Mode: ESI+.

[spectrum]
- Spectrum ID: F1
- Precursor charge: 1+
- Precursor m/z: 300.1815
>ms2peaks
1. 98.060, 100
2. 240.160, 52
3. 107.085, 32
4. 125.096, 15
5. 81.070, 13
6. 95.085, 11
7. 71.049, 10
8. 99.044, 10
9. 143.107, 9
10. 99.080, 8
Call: Composition C15H26NO5+; not identified further. Confidence 0.93. Elutes at 5.0 min.
Peak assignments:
m/z 71.049 C4H7O+
m/z 81.070 C6H9+
m/z 95.085 C7H11+
m/z 98.060 C5H8NO+
m/z 99.044 C5H7O2+
m/z 99.080 C6H11O+
m/z 107.085 C8H11+ (loss of C7H15NO5)
m/z 125.096 C8H13O+ (loss of C7H13NO4)
m/z 143.107 C8H15O2+ (loss of C7H11NO3)
m/z 240.160 C13H22NO3+ (loss of C2H4O2)

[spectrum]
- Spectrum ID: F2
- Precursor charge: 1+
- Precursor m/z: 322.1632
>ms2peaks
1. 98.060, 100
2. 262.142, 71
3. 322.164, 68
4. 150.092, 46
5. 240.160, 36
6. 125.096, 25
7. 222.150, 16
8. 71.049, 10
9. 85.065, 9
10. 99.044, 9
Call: Composition C15H25NNaO5+; not identified further. Another ion of the same compound would help confirm this. Confidence 0.91. Elutes at 5.0 min.
Peak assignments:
m/z 71.049 C4H7O+
m/z 85.065 C5H9O+
m/z 98.060 C5H8NO+
m/z 99.044 C5H7O2+
m/z 125.096 C8H13O+ (loss of C7H12NNaO4)
m/z 150.092 C9H12NO+ (loss of C6H13NaO4)
m/z 262.142 C13H21NNaO3+ (loss of C2H4O2)
m/z 322.164 C15H25NNaO5+ precursor

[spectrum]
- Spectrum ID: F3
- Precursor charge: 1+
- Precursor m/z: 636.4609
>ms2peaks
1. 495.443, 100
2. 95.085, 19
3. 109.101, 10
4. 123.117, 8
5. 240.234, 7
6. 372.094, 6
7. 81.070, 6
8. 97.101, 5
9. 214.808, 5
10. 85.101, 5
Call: Fragments are those of a phosphatidylethanolamine. Mass fits PE 28:0, C33H66NO8P, as [M+H]+. Elutes at 4.7 min.
Peak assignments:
m/z 81.070 C6H9+
m/z 85.101 C6H13+
m/z 95.085 C7H11+
m/z 97.101 C7H13+
m/z 109.101 C8H13+
m/z 123.117 C9H15+

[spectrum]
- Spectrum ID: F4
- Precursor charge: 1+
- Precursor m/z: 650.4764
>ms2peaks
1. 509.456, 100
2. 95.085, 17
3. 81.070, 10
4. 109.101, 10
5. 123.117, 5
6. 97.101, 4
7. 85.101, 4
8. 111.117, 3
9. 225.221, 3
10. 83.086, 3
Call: Lipid: PE 29:0 (C34H68NO8P, [M+H]+). Only the total of carbons and double bonds is known. Elutes at 5.0 min.
Peak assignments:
m/z 81.070 C6H9+
m/z 95.085 C7H11+
m/z 109.101 C8H13+
m/z 123.117 C9H15+
m/z 509.456 C32H61O4+ (loss of C2H8NO4P)

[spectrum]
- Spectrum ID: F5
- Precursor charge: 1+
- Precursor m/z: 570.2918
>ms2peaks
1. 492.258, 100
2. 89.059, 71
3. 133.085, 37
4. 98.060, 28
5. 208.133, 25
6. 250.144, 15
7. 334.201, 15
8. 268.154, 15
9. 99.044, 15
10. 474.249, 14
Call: Composition C28H44NO11+; not identified further. Confidence 1.00. Elutes at 5.1 min.
Peak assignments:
m/z 89.059 C4H9O2+
m/z 98.060 C5H8NO+
m/z 99.044 C5H7O2+
m/z 133.085 C6H13O3+
m/z 208.133 C12H18NO2+
m/z 250.144 C14H20NO3+
m/z 268.154 C14H22NO4+
m/z 334.201 C19H28NO4+
m/z 474.249 C26H36NO7+ (loss of C2H8O4)
m/z 492.258 C26H38NO8+ (loss of C2H6O3)

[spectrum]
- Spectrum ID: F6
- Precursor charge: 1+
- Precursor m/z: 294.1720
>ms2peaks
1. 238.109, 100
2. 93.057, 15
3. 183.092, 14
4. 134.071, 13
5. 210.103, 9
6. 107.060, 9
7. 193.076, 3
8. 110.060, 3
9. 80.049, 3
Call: Ion formula probably C17H20N5+. Confidence 0.61. Elutes at 4.8 min.
Peak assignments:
m/z 93.057 C6H7N+•
m/z 107.060 C6H7N2+ (loss of C11H13N3)
m/z 134.071 C7H8N3+ (loss of C10H12N2)
m/z 183.092 C12H11N2+ (loss of C5H9N3)
m/z 210.103 C13H12N3+ (loss of C4H8N2)
m/z 238.109 C13H12N5+ (loss of C4H8)

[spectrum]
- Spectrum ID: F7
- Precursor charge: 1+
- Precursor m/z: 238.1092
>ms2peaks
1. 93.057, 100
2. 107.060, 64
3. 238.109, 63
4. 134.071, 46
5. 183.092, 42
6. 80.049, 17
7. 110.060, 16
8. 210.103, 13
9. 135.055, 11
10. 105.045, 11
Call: C13H12N5+; most likely C13H11N5 as [M+H]+. No structure assigned. Confidence 1.00. Elutes at 4.9 min.
Possible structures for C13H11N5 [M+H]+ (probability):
4,5-dipyridin-2-yl-1H-pyrazol-3-amine, Nc1n[nH]c(-c2ccccn2)c1-c1ccccn1, p=0.44
3,5-dipyridin-2-yl-1H-pyrazol-4-amine, Nc1c(-c2ccccn2)n[nH]c1-c1ccccn1, p=0.12
1,3-dipyridin-2-ylpyrazol-5-amine, Nc1cc(-c2ccccn2)nn1-c1ccccn1, p=0.05
5-pyridin-2-yl-4-pyridin-4-yl-1H-pyrazol-3-amine, Nc1n[nH]c(-c2ccccn2)c1-c1ccncc1, p=0.05
other, p=0.34
Peak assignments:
m/z 80.049 C5H6N+ (loss of C8H6N4)
m/z 93.057 C6H7N+•
m/z 105.045 C6H5N2+ (loss of C7H7N3)
m/z 107.060 C6H7N2+ (loss of C7H5N3)
m/z 134.071 C7H8N3+ (loss of C6H4N2)
m/z 183.092 C12H11N2+ (loss of CHN3)
m/z 238.109 C13H12N5+ precursor

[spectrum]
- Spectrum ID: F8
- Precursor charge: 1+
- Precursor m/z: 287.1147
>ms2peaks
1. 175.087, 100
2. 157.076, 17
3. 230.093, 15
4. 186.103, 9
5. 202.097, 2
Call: C14H15N4O3+; most likely C14H14N4O3 as [M+H]+. No structure assigned. Confidence 0.94. Elutes at 4.9 min.
Possible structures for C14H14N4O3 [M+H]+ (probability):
10-(methoxymethyl)-7,8-dimethylbenzo[g]pteridine-2,4-dione, COCn1c2nc(=O)[nH]c(=O)c-2nc2cc(C)c(C)cc21, p=0.32
10-(2-hydroxyethyl)-7,8-dimethylbenzo[g]pteridine-2,4-dione, Cc1cc2nc3c(=O)[nH]c(=O)nc-3n(CCO)c2cc1C, p=0.08
COCn1c(=O)nc(O)c2nc3cc(C)c(C)cc3nc21 (in silico), p=0.04
Cc1cc2c(cc1C)[n+]([O-])c1c(=O)n(C)c(=O)nc-1n2C, p=0.03
other, p=0.53
Peak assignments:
m/z 157.076 C10H9N2+ (loss of C4H6N2O3)
m/z 175.087 C10H11N2O+ (loss of C4H4N2O2)
m/z 186.103 C11H12N3+ (loss of C3H3NO3)
m/z 230.093 C12H12N3O2+ (loss of C2H3NO)

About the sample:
Organism or sample type: Burkholderia
MS platform: Orbitrap ID-X
Preparation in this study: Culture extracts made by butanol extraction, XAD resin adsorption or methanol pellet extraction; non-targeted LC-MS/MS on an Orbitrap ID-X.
Medium: M9
Method: Orbitrap ID-X LC-MS/MS
Extract: methanol pellet extraction
Dataset: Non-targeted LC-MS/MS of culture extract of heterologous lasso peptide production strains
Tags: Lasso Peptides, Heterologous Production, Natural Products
